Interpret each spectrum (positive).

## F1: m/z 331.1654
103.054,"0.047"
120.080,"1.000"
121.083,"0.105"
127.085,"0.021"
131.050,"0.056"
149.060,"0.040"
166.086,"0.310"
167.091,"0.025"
Peaks explained: 166.086 C9H12NO2+, 131.050 C9H7O+, 120.080 C8H10N+, 103.054 C8H7+. Composition C18H23N2O4+; not identified further. Eluted at 1.1 min.
Structure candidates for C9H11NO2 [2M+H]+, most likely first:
Phenylalanine, NC(Cc1ccccc1)C(=O)O: 0.30
other: 0.70

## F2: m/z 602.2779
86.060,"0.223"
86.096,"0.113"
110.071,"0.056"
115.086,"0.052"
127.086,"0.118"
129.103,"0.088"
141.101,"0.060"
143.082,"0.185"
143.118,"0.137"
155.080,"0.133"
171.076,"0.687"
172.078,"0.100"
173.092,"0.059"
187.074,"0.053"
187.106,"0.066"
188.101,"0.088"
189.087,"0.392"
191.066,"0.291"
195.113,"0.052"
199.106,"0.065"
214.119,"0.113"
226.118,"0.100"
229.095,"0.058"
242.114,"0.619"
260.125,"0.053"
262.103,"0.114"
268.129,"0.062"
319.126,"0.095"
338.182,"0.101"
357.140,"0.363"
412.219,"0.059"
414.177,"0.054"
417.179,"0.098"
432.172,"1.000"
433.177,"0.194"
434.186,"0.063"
Fragment formulas: 432.172 C16H26N5O9+, 191.066 C6H11N2O5+, 189.087 C7H13N2O4+, 171.076 C7H11N2O3+, 143.082 C6H11N2O2+, 86.060 C4H8NO+. C24H40N7O11+; most likely C24H39N7O11 as [M+H]+. No structure assigned. Eluted at 2.3 min.

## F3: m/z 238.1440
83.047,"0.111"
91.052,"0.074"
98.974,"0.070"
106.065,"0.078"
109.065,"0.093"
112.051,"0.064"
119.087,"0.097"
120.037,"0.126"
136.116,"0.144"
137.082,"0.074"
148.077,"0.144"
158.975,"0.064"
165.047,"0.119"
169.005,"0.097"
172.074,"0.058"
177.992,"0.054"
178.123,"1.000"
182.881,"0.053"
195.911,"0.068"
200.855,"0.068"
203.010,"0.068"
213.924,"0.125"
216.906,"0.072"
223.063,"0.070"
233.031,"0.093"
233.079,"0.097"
Composition C13H20NO3+; not identified further. Eluted at 4.5 min.

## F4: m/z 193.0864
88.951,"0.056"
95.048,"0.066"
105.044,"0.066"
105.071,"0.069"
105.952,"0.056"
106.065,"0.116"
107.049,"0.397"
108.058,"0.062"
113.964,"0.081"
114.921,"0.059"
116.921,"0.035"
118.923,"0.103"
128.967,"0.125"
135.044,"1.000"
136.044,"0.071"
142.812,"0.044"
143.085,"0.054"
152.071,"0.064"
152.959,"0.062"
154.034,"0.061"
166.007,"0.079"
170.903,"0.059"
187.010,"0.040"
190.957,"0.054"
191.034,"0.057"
C11H13O3+; most likely C11H12O3 as [M+H]+. No structure assigned. Eluted at 5.4 min.
Structure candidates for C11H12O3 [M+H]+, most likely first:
Piperonyl acetone, CC(=O)CCc1ccc2c(c1)OCO2: 0.07
Helional, CC(C=O)Cc1ccc2c(c1)OCO2: 0.04
other: 0.89

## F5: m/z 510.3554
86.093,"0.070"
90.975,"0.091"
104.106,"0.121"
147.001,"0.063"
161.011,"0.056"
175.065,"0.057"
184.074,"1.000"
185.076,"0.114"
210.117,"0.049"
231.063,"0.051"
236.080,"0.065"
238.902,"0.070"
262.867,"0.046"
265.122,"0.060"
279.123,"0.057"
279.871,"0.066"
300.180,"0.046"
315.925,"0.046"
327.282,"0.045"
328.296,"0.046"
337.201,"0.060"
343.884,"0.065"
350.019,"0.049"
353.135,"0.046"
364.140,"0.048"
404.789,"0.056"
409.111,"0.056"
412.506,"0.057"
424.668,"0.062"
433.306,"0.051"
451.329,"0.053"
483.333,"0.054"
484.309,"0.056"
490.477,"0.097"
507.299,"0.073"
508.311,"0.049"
Peaks explained: 433.306 C23H46O5P+, 231.063 C6H16O7P+, 104.106 C5H14NO+. Lipid: LPC 17:0 (C25H52NO7P, [M+H]+). Eluted at 6.4 min.

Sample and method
Species: Lactobacillus gasseri
Instrument: maXis
Strain: Lactobacillus gasseri EX336960VC03
Method: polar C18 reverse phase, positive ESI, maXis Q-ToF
Medium: fecal culture medium with bile salts
Material: bacterial culture
Extract: methanol
Time: 72 h anaerobic incubation
Project: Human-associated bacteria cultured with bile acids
